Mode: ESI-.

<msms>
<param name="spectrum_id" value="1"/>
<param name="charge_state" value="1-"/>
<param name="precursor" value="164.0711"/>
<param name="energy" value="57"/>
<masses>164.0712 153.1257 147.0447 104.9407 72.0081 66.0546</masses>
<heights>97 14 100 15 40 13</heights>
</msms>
C9H10NO2-; most likely C9H11NO2 as [M-H]-. No structure assigned. Retention time: 1.8 min.
Ranked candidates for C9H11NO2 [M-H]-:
0.41 Phenylalanine, NC(Cc1ccccc1)C(=O)O
0.59 not listed

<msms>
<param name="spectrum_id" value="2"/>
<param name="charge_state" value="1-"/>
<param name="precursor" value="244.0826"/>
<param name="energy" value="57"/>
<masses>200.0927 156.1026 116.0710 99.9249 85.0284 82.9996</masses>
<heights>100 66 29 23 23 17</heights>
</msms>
C10H14NO6-; most likely C10H15NO6 as [M-H]-. No structure assigned. Retention time: 1.9 min.

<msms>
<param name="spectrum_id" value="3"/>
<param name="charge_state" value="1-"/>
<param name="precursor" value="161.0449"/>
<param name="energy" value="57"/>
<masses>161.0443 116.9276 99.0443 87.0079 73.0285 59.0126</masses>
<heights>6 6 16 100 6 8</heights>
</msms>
Ion formula C6H9O5-; adduct and structure open. Retention time: 1.6 min.

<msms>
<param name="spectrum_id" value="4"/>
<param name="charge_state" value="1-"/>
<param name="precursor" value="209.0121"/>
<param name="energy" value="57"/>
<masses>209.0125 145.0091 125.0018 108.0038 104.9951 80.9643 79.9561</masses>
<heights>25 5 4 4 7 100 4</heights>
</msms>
Ion formula C6H9O6S-; adduct and structure open. Retention time: 1.6 min.

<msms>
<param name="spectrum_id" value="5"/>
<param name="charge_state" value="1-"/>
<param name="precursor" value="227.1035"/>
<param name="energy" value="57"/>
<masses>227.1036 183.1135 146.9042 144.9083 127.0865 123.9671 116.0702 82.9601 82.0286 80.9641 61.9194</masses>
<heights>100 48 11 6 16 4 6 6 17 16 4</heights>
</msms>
Ion formula C10H15N2O4-; adduct and structure open. Retention time: 2.0 min.

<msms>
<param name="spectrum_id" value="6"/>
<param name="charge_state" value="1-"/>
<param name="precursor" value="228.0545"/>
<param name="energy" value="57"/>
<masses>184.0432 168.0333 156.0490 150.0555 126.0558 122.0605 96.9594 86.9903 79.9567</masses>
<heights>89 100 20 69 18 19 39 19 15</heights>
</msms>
C6H14NO6S-; most likely C4H11NO4S as [M+CH3COO]-. No structure assigned. Class: Organic sulfuric acids and derivatives. This ion alone may not settle the call. Retention time: 1.6 min.

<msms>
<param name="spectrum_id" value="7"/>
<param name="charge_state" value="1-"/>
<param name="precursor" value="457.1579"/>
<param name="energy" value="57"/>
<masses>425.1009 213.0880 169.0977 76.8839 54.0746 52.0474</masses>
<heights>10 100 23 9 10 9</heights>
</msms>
Unknown. Retention time: 1.7 min.

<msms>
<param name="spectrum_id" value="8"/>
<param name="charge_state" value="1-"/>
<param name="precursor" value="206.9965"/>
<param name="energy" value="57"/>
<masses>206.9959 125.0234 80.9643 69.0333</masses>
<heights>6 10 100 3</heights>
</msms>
Ion formula C6H7O6S-; adduct and structure open. Retention time: 2.1 min.

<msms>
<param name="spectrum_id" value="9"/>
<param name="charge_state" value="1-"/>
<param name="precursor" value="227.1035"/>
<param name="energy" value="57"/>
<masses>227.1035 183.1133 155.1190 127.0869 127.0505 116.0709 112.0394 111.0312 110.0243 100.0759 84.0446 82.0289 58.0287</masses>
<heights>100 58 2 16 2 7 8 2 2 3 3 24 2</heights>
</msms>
Ion formula C10H15N2O4-; adduct and structure open. Class: Carboxylic acids and derivatives. Retention time: 2.0 min.

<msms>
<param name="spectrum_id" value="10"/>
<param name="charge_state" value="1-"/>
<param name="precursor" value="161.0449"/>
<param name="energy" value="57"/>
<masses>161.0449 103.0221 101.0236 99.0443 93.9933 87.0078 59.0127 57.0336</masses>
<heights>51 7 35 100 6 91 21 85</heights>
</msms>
Ion formula C6H9O5-; adduct and structure open. Retention time: 1.8 min.

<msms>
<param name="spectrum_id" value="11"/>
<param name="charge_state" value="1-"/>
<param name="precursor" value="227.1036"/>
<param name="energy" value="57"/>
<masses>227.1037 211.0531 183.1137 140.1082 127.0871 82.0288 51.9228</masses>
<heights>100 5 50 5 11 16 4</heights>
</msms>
Main product ions: 183.1137 C9H15N2O2-, 82.0288 C4H4NO-. Ion formula C10H15N2O4-; adduct and structure open. Retention time: 1.8 min.

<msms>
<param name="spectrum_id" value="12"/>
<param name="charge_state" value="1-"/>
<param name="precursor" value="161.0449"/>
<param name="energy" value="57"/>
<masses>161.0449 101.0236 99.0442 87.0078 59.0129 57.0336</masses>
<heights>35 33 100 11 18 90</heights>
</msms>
Ion formula C6H9O5-; adduct and structure open. Retention time: 1.9 min.

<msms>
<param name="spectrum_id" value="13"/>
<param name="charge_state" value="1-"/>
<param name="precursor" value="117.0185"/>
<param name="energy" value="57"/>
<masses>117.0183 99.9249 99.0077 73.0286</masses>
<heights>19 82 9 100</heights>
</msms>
Assigned ions: 99.0077 C4H3O3-, 73.0286 C3H5O2-. Ion formula C4H5O4-; adduct and structure open. Retention time: 1.6 min.

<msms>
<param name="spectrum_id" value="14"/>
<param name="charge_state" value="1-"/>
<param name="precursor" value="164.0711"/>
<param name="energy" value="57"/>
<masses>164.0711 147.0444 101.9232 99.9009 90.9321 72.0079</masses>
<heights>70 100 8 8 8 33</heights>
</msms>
Peaks explained: 147.0444 C9H7O2-, 72.0079 C2H2NO2-. Ion formula C9H10NO2-; adduct and structure open. Retention time: 2.0 min.

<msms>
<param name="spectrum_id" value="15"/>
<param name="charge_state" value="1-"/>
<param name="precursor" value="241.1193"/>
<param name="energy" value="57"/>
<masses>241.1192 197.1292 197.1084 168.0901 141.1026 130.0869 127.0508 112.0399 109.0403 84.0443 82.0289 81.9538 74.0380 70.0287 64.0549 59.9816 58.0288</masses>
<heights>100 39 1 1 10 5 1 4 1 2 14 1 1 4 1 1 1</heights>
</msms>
Main product ions: 197.1292 C10H17N2O2-, 82.0289 C4H4NO-. Ion formula C11H17N2O4-; adduct and structure open. Retention time: 1.7 min.

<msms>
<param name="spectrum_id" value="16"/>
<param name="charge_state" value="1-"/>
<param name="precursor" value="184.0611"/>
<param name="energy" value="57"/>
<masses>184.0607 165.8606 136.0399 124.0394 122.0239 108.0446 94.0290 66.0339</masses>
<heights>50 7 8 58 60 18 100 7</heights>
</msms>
Assigned ions: 124.0394 C6H6NO2-, 122.0239 C6H4NO2-, 108.0446 C6H6NO-, 94.0290 C5H4NO-. Ion formula C8H10NO4-; adduct and structure open. Retention time: 1.8 min.

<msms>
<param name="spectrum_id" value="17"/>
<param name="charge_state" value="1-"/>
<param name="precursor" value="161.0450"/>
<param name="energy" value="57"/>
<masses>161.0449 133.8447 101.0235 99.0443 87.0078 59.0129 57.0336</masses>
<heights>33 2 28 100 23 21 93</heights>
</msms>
Main product ions: 99.0443 C5H7O2-, 57.0336 C3H5O-. Ion formula C6H9O5-; adduct and structure open. Retention time: 1.8 min.

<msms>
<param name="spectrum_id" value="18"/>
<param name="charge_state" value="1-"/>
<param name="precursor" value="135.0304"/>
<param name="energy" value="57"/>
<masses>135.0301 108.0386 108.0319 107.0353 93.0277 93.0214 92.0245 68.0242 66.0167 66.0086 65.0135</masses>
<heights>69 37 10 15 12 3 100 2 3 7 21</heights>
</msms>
Ion formula C5H3N4O-; adduct and structure open. Retention time: 1.7 min.

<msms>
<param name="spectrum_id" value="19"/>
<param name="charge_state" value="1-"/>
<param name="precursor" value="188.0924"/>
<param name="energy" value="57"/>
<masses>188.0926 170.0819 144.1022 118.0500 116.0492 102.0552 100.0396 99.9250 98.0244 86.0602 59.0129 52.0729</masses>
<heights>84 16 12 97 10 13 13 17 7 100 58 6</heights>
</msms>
Main product ions: 118.0500 C4H8NO3-, 86.0602 C4H8NO-. C8H14NO4-; most likely C8H15NO4 as [M-H]-. No structure assigned. Retention time: 1.6 min.
Ranked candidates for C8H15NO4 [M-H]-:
0.19 2 -(Butylamido)-4-hydroxybutanoic acid, CCCC(=O)NC(CCO)C(=O)O
0.03 4-hydroxy-2-(2-methylpropanoylamino)butanoic acid, CC(C)C(=O)NC(CCO)C(=O)O (in silico)
0.78 not listed

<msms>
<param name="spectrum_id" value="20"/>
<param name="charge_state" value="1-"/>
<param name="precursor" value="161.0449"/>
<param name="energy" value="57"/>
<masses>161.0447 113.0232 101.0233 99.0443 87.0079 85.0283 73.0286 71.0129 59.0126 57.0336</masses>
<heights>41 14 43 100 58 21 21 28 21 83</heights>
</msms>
[M-H]- of C6H10O5. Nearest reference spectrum Meglutol, CC(O)(CC(=O)O)CC(=O)O; the fit is partial, so an isomer is as likely. Retention time: 2.0 min.

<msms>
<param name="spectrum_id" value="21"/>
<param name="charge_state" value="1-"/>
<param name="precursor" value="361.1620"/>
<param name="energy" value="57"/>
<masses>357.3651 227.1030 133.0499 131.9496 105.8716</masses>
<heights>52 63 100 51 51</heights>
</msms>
Not annotated. Retention time: 1.9 min.

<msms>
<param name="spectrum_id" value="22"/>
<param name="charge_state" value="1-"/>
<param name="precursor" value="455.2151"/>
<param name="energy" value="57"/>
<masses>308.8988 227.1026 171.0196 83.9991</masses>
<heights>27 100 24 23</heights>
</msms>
Ion formula C20H31N4O8-; adduct and structure open. Class: Carboxylic acids and derivatives. This ion alone may not settle the call. Retention time: 1.9 min.

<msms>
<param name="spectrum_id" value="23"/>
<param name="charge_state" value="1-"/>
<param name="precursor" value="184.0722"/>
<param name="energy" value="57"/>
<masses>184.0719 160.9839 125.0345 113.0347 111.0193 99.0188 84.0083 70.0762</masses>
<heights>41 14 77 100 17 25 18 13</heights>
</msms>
Fragment formulas: 125.0345 C5H5N2O2-, 113.0347 C4H5N2O2-, 111.0193 C4H3N2O2-, 99.0188 C3H3N2O2-, 84.0083 C3H2NO2-. C7H10N3O3-; most likely C7H11N3O3 as [M-H]-. No structure assigned. Retention time: 2.0 min.
Ranked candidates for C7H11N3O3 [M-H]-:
0.15 3-[(2S)-3,6-dioxopiperazin-2-yl]propanamide, NC(=O)CCC1NC(=O)CNC1=O (in silico)
0.03 2-(5-methyl-3,6-dioxopiperazin-2-yl)acetamide, CC1NC(=O)C(CC(N)=O)NC1=O
0.82 not listed

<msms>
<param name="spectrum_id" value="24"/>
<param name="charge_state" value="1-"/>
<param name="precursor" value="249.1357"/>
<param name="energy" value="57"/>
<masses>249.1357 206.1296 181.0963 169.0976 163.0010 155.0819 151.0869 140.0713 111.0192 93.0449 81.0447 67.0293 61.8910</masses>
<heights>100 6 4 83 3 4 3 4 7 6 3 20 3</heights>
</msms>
Ion formula C12H17N4O2-; adduct and structure open. Retention time: 1.9 min.

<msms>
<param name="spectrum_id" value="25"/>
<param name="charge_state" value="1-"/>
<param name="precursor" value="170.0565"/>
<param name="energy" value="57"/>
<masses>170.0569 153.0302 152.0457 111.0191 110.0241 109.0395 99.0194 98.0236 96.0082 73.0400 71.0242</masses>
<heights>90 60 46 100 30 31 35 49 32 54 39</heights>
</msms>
Ion formula C6H8N3O3-; adduct and structure open. Retention time: 2.1 min.

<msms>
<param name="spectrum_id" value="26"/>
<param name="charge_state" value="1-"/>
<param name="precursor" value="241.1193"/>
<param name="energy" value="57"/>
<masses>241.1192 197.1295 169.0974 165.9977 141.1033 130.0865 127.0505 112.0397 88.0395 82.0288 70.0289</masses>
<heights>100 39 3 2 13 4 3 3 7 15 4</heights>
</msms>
Ion formula C11H17N2O4-; adduct and structure open. Retention time: 1.8 min.

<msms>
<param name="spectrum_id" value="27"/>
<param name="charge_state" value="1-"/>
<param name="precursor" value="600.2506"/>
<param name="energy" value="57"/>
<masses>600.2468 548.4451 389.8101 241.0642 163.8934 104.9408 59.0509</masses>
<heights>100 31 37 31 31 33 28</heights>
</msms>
Not annotated. Retention time: 1.9 min.

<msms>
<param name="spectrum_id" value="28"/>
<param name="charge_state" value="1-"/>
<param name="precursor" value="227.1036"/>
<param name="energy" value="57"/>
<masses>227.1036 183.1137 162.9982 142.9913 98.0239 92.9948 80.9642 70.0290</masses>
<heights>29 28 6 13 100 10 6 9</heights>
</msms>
Ion formula C10H15N2O4-; adduct and structure open. Retention time: 1.6 min.

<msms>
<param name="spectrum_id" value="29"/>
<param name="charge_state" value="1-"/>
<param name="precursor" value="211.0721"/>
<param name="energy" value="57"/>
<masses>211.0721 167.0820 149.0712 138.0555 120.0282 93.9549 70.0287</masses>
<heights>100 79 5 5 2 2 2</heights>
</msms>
Assigned ions: 167.0820 C8H11N2O2-, 149.0712 C8H9N2O-, 138.0555 C7H8NO2-. Ion formula C9H11N2O4-; adduct and structure open. Retention time: 1.7 min.

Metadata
Acquired on: Thermo Q Exactive HF hybrid Orbitrap
Preparation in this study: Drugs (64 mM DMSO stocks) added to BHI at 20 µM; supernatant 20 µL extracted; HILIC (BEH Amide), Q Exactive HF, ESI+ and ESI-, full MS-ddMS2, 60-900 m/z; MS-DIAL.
Sample metadata: run type: medium control; medium: Brain Heart Infusion; material: bacterial growth medium; dose: 20 µM; treatment: Rizatriptanbenzoate
Dataset: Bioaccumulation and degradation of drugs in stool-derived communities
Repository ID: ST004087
